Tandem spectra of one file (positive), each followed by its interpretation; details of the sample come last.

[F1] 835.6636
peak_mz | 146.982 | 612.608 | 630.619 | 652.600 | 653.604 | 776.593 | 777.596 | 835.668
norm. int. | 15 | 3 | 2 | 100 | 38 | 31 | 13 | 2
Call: C47H93N2NaO6P+; most likely C47H93N2O6P as [M+Na]+. No structure assigned. Class: Sphingolipids. Confidence 0.94. Eluted at 23.2 min.
Peak formulas, by exact mass: 146.982: C2H5NaO4P+; 776.593: C44H84NNaO6P+ (C3H9N lost); 835.668: C47H93N2NaO6P+ precursor

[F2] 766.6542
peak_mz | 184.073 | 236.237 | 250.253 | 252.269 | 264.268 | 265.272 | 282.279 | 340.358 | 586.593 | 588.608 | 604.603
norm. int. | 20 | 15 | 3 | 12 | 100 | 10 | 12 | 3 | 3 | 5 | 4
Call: C46H88NO7+; most likely C46H89NO8 as [M+H-H2O]+. No structure assigned. Confidence 0.96. Eluted at 23.4 min.
Peak formulas, by exact mass: 184.073: C9H12O4+•; 236.237: C16H30N+; 252.269: C17H34N+; 264.268: C18H34N+; 282.279: C18H36NO+; 588.608: C40H78NO+ (C6H10O6 lost)

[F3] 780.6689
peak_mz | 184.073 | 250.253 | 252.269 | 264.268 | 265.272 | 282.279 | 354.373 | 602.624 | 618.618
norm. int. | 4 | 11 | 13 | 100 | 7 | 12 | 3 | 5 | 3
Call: C47H90NO7+; most likely C47H91NO8 as [M+H-H2O]+. No structure assigned. Class: Sphingolipids. Confidence 0.99. Eluted at 23.9 min.
Peak formulas, by exact mass: 250.253: C17H32N+; 252.269: C17H34N+; 264.268: C18H34N+; 282.279: C18H36NO+; 602.624: C41H80NO+ (C6H10O6 lost)

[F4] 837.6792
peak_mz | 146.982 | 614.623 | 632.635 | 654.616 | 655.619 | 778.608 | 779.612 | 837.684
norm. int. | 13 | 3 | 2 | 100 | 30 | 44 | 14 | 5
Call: C47H95N2NaO6P+; most likely C47H95N2O6P as [M+Na]+. No structure assigned. Class: Sphingolipids. Confidence 0.99. Eluted at 24.2 min.
Peak formulas, by exact mass: 146.982: C2H5NaO4P+; 654.616: C42H81NNaO2+ (C5H14NO4P lost); 778.608: C44H86NNaO6P+ (C3H9N lost); 837.684: C47H95N2NaO6P+ precursor

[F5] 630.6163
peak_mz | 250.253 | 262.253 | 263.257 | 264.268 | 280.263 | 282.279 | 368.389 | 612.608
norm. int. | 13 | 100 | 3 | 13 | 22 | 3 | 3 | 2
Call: Composition C42H80NO2+; not identified further. Class: Fatty Acyls. Confidence 1.00. Eluted at 24.5 min.
Peak formulas, by exact mass: 250.253: C17H32N+; 262.253: C18H32N+; 264.268: C18H34N+; 280.263: C18H34NO+

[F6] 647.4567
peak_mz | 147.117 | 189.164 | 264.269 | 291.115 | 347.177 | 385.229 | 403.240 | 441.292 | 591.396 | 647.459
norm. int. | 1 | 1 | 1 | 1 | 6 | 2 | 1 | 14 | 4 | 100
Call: C42H64O3P+; most likely C42H63O3P as [M+H]+. No structure assigned. Class: Benzene and substituted derivatives. Confidence 0.96. Eluted at 24.6 min.
Candidates for C42H63O3P [M+H]+, with the chance of each: Irgafos 168, CC(C)(C)c1ccc(OP(Oc2ccc(C(C)(C)C)cc2C(C)(C)C)Oc2ccc(C(C)(C)C)cc2C(C)(C)C)c(C(C)(C)C)c1, p=0.42; tris(3,5-ditert-butylphenyl) phosphite, CC(C)(C)c1cc(OP(Oc2cc(C(C)(C)C)cc(C(C)(C)C)c2)Oc2cc(C(C)(C)C)cc(C(C)(C)C)c2)cc(C(C)(C)C)c1, p=0.03; other, p=0.55
Peak formulas, by exact mass: 147.117: C11H15+; 189.164: C14H21+; 291.115: C16H20O3P+; 347.177: C20H28O3P+; 403.240: C24H36O3P+; 591.396: C38H56O3P+ (C4H8 lost); 647.459: C42H64O3P+ precursor

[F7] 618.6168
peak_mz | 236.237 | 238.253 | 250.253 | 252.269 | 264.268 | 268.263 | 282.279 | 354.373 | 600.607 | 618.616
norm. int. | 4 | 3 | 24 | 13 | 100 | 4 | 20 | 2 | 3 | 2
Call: Head-group and chain ions give ceramide: Cer 18:1;O2/23:0, C41H81NO3, [M+H-H2O]+. Eluted at 24.9 min.
Peak formulas, by exact mass: 250.253: C17H32N+; 252.269: C17H34N+; 264.268: C18H34N+; 268.263: C17H34NO+; 282.279: C18H36NO+; 618.616: C41H80NO2+ precursor

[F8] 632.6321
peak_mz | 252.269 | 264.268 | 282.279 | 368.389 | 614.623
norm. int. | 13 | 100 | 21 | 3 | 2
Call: Lipid: Cer 18:1;O2/24:0 (C42H83NO3, [M+H-H2O]+). Double-bond positions are not determined. Eluted at 25.3 min.
Peak formulas, by exact mass: 252.269: C17H34N+; 264.268: C18H34N+; 282.279: C18H36NO+

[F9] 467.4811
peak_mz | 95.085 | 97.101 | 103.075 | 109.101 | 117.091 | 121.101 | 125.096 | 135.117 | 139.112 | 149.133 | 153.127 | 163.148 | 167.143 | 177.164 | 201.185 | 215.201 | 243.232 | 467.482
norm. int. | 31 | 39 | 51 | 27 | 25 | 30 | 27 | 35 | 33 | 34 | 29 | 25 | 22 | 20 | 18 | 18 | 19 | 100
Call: Ion formula probably C31H63O2+. Class: Fatty Acyls. Confidence 0.76. Eluted at 25.5 min.
Peak formulas, by exact mass: 95.085: C7H11+; 97.101: C7H13+; 103.075: C5H11O2+; 109.101: C8H13+; 117.091: C6H13O2+; 121.101: C9H13+; 125.096: C8H13O+; 135.117: C10H15+; 139.112: C9H15O+; 149.133: C11H17+; 153.127: C10H17O+; 163.148: C12H19+; 167.143: C11H19O+; 177.164: C13H21+; 201.185: C12H25O2+; 215.201: C13H27O2+; 243.232: C15H31O2+; 467.482: C31H63O2+ precursor

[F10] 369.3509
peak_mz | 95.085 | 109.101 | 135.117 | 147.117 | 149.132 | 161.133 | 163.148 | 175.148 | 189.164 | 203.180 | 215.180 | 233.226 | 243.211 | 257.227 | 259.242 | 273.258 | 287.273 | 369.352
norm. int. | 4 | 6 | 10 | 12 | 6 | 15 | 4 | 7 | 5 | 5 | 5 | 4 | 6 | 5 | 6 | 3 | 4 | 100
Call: Composition C27H45+; not identified further. Class: Steroids and steroid derivatives. Confidence 1.00. Eluted at 25.6 min.
Peak formulas, by exact mass: 95.085: C7H11+; 109.101: C8H13+; 135.117: C10H15+; 147.117: C11H15+; 149.132: C11H17+; 161.133: C12H17+; 163.148: C12H19+; 175.148: C13H19+ (C14H26 lost); 189.164: C14H21+ (C13H24 lost); 203.180: C15H23+ (C12H22 lost); 215.180: C16H23+ (C11H22 lost); 233.226: C17H29+ (C10H16 lost); 243.211: C18H27+ (C9H18 lost); 257.227: C19H29+ (C8H16 lost); 259.242: C19H31+ (C8H14 lost); 273.258: C20H33+ (C7H12 lost); 287.273: C21H35+ (C6H10 lost); 369.352: C27H45+ precursor

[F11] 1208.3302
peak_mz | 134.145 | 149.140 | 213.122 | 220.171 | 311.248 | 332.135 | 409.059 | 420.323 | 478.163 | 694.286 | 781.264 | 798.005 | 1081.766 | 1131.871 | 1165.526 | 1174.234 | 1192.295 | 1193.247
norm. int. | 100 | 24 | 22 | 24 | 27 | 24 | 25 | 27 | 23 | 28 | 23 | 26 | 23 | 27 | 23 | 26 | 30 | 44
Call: No confident match or formula. Eluted at 25.8 min.

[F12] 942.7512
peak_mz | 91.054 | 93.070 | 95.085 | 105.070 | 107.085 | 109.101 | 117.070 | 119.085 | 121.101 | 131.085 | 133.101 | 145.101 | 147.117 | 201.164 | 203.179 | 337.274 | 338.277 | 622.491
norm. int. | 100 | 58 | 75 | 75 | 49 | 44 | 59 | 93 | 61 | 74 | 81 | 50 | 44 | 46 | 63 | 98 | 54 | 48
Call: C61H100NO6+; most likely C61H96O6 as [M+NH4]+. No structure assigned. Class: Glycerolipids. Confidence 0.98. Eluted at 26.0 min.
Peak formulas, by exact mass: 91.054: C7H7+; 93.070: C7H9+; 95.085: C7H11+; 105.070: C8H9+; 107.085: C8H11+; 109.101: C8H13+; 117.070: C9H9+; 119.085: C9H11+; 121.101: C9H13+; 131.085: C10H11+; 133.101: C10H13+; 145.101: C11H13+; 147.117: C11H15+; 201.164: C15H21+; 203.179: C15H23+; 337.274: C21H37O3+

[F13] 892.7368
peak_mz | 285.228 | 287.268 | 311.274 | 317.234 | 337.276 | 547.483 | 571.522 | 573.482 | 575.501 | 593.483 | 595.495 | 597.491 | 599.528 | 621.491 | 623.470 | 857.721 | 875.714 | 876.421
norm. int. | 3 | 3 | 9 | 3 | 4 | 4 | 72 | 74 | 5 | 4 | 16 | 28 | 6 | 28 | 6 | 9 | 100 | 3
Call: Ion formula probably C57H98NO6+. Eluted at 26.1 min.
Peak formulas, by exact mass: 311.274: C23H35+; 571.522: C42H67+; 575.501: C37H67O4+; 875.714: C57H95O6+ (NH3 lost)

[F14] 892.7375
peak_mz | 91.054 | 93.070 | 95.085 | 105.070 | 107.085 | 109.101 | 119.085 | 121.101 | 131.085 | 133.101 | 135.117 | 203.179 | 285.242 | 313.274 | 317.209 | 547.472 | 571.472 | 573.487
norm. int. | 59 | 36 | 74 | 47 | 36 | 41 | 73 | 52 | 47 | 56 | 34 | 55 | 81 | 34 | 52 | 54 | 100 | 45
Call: C57H98NO6+; most likely C57H94O6 as [M+NH4]+. No structure assigned. Class: Glycerolipids. Confidence 0.98. Eluted at 26.2 min.
Peak formulas, by exact mass: 91.054: C7H7+; 93.070: C7H9+; 95.085: C7H11+; 105.070: C8H9+; 107.085: C8H11+; 109.101: C8H13+; 119.085: C9H11+; 121.101: C9H13+; 131.085: C10H11+; 133.101: C10H13+; 135.117: C10H15+; 203.179: C15H23+; 285.242: C17H33O3+; 313.274: C19H37O3+; 547.472: C35H63O4+; 571.472: C37H63O4+; 573.487: C37H65O4+

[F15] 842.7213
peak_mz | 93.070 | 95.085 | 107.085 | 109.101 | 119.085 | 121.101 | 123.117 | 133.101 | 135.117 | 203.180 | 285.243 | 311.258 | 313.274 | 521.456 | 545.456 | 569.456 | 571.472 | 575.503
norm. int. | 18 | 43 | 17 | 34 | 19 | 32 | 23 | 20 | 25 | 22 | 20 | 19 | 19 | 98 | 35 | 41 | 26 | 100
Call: Level 3: TG 50:5 | C53H92O6 | [M+NH4]+. Sum composition; the individual chains are not resolved. Eluted at 26.4 min.
Peak formulas, by exact mass: 93.070: C7H9+; 95.085: C7H11+; 107.085: C8H11+; 109.101: C8H13+; 119.085: C9H11+; 121.101: C9H13+; 123.117: C9H15+; 133.101: C10H13+; 135.117: C10H15+; 203.180: C15H23+; 285.243: C17H33O3+; 311.258: C19H35O3+; 313.274: C19H37O3+; 521.456: C33H61O4+; 545.456: C35H61O4+; 569.456: C37H61O4+; 571.472: C37H63O4+; 575.503: C37H67O4+

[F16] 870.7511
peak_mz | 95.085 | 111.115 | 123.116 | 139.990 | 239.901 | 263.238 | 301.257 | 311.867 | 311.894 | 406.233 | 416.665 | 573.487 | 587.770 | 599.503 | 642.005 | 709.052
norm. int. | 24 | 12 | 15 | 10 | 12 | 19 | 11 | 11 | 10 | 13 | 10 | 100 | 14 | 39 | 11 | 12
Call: Level 3: TG 52:5 | C55H96O6 | [M+NH4]+. Eluted at 26.6 min.
Peak formulas, by exact mass: 95.085: C7H11+; 123.116: C9H15+; 573.487: C37H65O4+; 599.503: C39H67O4+

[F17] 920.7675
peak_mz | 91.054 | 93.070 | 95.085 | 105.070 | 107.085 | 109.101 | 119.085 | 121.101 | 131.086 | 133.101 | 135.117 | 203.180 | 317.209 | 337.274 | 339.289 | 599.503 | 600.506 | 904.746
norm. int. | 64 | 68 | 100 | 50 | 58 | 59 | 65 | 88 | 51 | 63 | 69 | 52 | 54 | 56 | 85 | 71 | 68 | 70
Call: Lipid: TG 56:8 (C59H98O6, [M+NH4]+). Sum composition; the individual chains are not resolved. Eluted at 26.7 min.
Peak formulas, by exact mass: 91.054: C7H7+; 93.070: C7H9+; 95.085: C7H11+; 105.070: C8H9+; 107.085: C8H11+; 109.101: C8H13+; 119.085: C9H11+; 121.101: C9H13+; 131.086: C10H11+; 133.101: C10H13+; 135.117: C10H15+; 203.180: C15H23+; 337.274: C21H37O3+; 339.289: C21H39O3+; 599.503: C39H67O4+

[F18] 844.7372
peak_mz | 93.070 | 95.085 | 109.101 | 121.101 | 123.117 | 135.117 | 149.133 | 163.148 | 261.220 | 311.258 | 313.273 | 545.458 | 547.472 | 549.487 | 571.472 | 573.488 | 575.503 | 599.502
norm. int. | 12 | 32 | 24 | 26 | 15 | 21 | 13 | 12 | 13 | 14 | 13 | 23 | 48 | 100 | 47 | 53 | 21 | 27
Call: [M+NH4]+ of TG 50:4, C53H94O6 (rule-based lipid annotation). Eluted at 26.7 min.
Peak formulas, by exact mass: 93.070: C7H9+; 95.085: C7H11+; 109.101: C8H13+; 121.101: C9H13+; 123.117: C9H15+; 135.117: C10H15+; 149.133: C11H17+; 163.148: C12H19+; 261.220: C18H29O+; 311.258: C19H35O3+; 313.273: C19H37O3+; 545.458: C35H61O4+; 547.472: C35H63O4+; 549.487: C35H65O4+; 571.472: C37H63O4+; 573.488: C37H65O4+; 575.503: C37H67O4+; 599.502: C39H67O4+

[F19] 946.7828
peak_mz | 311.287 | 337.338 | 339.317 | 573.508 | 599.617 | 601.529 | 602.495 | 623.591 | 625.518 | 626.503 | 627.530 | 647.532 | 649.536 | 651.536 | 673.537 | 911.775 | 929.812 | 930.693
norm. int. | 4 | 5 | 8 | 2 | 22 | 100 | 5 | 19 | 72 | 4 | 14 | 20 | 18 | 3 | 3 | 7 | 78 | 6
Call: Composition C61H104NO6+; not identified further. Class: Glycerolipids. Confidence 0.97. Eluted at 26.8 min.
Peak formulas, by exact mass: 625.518: C41H69O4+

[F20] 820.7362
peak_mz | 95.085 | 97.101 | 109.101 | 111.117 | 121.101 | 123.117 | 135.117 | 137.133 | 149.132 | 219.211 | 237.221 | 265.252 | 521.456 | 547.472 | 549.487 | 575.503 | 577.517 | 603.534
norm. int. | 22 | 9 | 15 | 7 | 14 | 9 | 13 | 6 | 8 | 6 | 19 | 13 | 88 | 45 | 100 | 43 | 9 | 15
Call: Lipid: TG 48:2 (C51H94O6, [M+NH4]+). Eluted at 27.0 min.
Peak formulas, by exact mass: 95.085: C7H11+; 97.101: C7H13+; 109.101: C8H13+; 111.117: C8H15+; 121.101: C9H13+; 123.117: C9H15+; 135.117: C10H15+; 137.133: C10H17+; 149.132: C11H17+; 219.211: C16H27+; 237.221: C16H29O+; 265.252: C18H33O+; 521.456: C33H61O4+; 547.472: C35H63O4+; 549.487: C35H65O4+; 575.503: C37H67O4+; 577.517: C37H69O4+; 603.534: C39H71O4+

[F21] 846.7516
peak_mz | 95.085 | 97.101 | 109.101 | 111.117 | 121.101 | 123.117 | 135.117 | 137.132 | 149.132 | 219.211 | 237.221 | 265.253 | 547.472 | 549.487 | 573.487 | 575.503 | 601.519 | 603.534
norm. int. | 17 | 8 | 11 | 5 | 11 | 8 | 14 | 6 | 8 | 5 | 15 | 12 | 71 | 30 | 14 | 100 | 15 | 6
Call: triacylglycerol; TG 50:3; C53H96O6; [M+NH4]+. Eluted at 27.0 min.
Peak formulas, by exact mass: 95.085: C7H11+; 97.101: C7H13+; 109.101: C8H13+; 111.117: C8H15+; 121.101: C9H13+; 123.117: C9H15+; 135.117: C10H15+; 137.132: C10H17+; 149.132: C11H17+; 219.211: C16H27+; 237.221: C16H29O+; 265.253: C18H33O+; 547.472: C35H63O4+; 549.487: C35H65O4+; 573.487: C37H65O4+; 575.503: C37H67O4+; 601.519: C39H69O4+; 603.534: C39H71O4+

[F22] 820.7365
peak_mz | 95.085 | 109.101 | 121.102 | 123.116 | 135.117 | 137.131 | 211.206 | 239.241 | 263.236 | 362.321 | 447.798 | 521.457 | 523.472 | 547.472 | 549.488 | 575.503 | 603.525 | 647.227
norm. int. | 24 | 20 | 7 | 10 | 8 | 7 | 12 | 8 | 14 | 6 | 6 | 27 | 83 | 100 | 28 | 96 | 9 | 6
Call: Level 3: TG 48:2 | C51H94O6 | [M+NH4]+. Eluted at 27.1 min.
Peak formulas, by exact mass: 95.085: C7H11+; 109.101: C8H13+; 121.102: C9H13+; 123.116: C9H15+; 135.117: C10H15+; 211.206: C14H27O+; 263.236: C18H31O+; 521.457: C33H61O4+; 523.472: C33H63O4+; 547.472: C35H63O4+; 549.488: C35H65O4+; 575.503: C37H67O4+

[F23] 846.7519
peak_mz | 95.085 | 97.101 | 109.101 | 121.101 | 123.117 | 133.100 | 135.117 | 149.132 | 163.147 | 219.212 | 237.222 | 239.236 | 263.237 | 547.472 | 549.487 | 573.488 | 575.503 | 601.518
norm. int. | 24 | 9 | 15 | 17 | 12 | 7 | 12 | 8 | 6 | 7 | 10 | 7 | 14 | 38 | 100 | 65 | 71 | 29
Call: Lipid: TG 50:3 (C53H96O6, [M+NH4]+). Sum composition; the individual chains are not resolved. Eluted at 27.1 min.
Peak formulas, by exact mass: 95.085: C7H11+; 97.101: C7H13+; 109.101: C8H13+; 121.101: C9H13+; 123.117: C9H15+; 133.100: C10H13+; 135.117: C10H15+; 149.132: C11H17+; 163.147: C12H19+; 237.222: C16H29O+; 239.236: C16H31O+; 263.237: C18H31O+; 547.472: C35H63O4+; 549.487: C35H65O4+; 573.488: C37H65O4+; 575.503: C37H67O4+; 601.518: C39H69O4+

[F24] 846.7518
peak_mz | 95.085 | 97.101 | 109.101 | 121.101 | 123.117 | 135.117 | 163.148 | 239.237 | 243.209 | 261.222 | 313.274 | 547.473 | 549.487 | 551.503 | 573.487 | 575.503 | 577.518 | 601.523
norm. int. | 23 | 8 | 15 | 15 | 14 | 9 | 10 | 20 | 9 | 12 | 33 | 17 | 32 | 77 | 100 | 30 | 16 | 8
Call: Level 3: TG 50:3 | C53H96O6 | [M+NH4]+. Eluted at 27.3 min.
Peak formulas, by exact mass: 95.085: C7H11+; 97.101: C7H13+; 109.101: C8H13+; 121.101: C9H13+; 123.117: C9H15+; 135.117: C10H15+; 163.148: C12H19+; 239.237: C16H31O+; 261.222: C18H29O+; 313.274: C19H37O3+; 547.473: C35H63O4+; 549.487: C35H65O4+; 551.503: C35H67O4+; 573.487: C37H65O4+; 575.503: C37H67O4+; 577.518: C37H69O4+

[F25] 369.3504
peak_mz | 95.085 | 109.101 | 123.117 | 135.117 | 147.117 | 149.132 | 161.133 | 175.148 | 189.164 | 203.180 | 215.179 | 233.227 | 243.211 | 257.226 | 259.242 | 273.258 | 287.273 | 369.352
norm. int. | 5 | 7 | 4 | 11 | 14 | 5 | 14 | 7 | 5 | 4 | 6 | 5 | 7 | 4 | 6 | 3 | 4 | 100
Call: Composition C27H45+; not identified further. Class: Steroids and steroid derivatives. Confidence 1.00. Eluted at 27.3 min.
Peak formulas, by exact mass: 95.085: C7H11+; 109.101: C8H13+; 123.117: C9H15+; 135.117: C10H15+; 147.117: C11H15+; 149.132: C11H17+; 161.133: C12H17+; 175.148: C13H19+ (C14H26 lost); 189.164: C14H21+ (C13H24 lost); 203.180: C15H23+ (C12H22 lost); 215.179: C16H23+ (C11H22 lost); 233.227: C17H29+ (C10H16 lost); 243.211: C18H27+ (C9H18 lost); 257.226: C19H29+ (C8H16 lost); 259.242: C19H31+ (C8H14 lost); 273.258: C20H33+ (C7H12 lost); 287.273: C21H35+ (C6H10 lost); 369.352: C27H45+ precursor

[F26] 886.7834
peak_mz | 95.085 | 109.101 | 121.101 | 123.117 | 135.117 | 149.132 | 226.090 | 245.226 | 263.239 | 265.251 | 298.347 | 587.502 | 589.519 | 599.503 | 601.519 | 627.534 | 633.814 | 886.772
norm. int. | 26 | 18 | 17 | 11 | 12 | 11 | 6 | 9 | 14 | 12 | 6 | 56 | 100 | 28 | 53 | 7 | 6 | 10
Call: Lipid: TG 53:4 (C56H100O6, [M+NH4]+). Eluted at 27.3 min.
Peak formulas, by exact mass: 95.085: C7H11+; 109.101: C8H13+; 121.101: C9H13+; 123.117: C9H15+; 135.117: C10H15+; 149.132: C11H17+; 245.226: C18H29+; 298.347: C20H44N+; 587.502: C38H67O4+; 589.519: C38H69O4+; 599.503: C39H67O4+; 601.519: C39H69O4+; 627.534: C41H71O4+

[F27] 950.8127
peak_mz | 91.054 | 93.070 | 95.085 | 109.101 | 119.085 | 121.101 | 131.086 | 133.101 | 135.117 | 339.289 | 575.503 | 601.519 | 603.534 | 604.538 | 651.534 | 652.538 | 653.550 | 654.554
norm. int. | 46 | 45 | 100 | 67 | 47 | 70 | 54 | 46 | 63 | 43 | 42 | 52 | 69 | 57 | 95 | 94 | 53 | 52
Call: triacylglycerol; TG 58:7; C61H104O6; [M+NH4]+. Eluted at 27.4 min.
Peak formulas, by exact mass: 91.054: C7H7+; 93.070: C7H9+; 95.085: C7H11+; 109.101: C8H13+; 119.085: C9H11+; 121.101: C9H13+; 131.086: C10H11+; 133.101: C10H13+; 135.117: C10H15+; 339.289: C21H39O3+; 575.503: C37H67O4+; 601.519: C39H69O4+; 603.534: C39H71O4+; 651.534: C43H71O4+; 653.550: C43H73O4+

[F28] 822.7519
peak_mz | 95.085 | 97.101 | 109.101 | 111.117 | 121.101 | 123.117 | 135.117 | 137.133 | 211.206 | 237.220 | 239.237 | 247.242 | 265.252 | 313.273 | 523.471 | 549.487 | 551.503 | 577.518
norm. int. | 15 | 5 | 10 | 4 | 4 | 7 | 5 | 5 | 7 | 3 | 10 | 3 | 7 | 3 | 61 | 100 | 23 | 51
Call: Level 3: TG 48:1 | C51H96O6 | [M+NH4]+. Eluted at 27.5 min.
Peak formulas, by exact mass: 95.085: C7H11+; 97.101: C7H13+; 109.101: C8H13+; 111.117: C8H15+; 123.117: C9H15+; 135.117: C10H15+; 137.133: C10H17+; 211.206: C14H27O+; 239.237: C16H31O+; 265.252: C18H33O+; 523.471: C33H63O4+; 549.487: C35H65O4+; 551.503: C35H67O4+; 577.518: C37H69O4+

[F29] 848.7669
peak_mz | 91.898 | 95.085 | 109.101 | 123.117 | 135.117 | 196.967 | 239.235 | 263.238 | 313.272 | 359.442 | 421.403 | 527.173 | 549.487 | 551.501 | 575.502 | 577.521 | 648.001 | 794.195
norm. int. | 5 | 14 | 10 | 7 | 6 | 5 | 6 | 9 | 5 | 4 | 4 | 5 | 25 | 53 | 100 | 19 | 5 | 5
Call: Lipid: TG 50:2 (C53H98O6, [M+NH4]+). Eluted at 27.6 min.
Peak formulas, by exact mass: 95.085: C7H11+; 109.101: C8H13+; 123.117: C9H15+; 135.117: C10H15+; 263.238: C18H31O+; 421.403: C28H53O2+; 549.487: C35H65O4+; 551.501: C35H67O4+; 575.502: C37H67O4+

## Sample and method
Source: Homo sapiens
Study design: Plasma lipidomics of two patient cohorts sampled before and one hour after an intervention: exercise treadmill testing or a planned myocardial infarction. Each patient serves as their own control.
Extract: modified Folch chloroform/methanol
Method: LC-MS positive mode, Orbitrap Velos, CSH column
Material: plasma
Title: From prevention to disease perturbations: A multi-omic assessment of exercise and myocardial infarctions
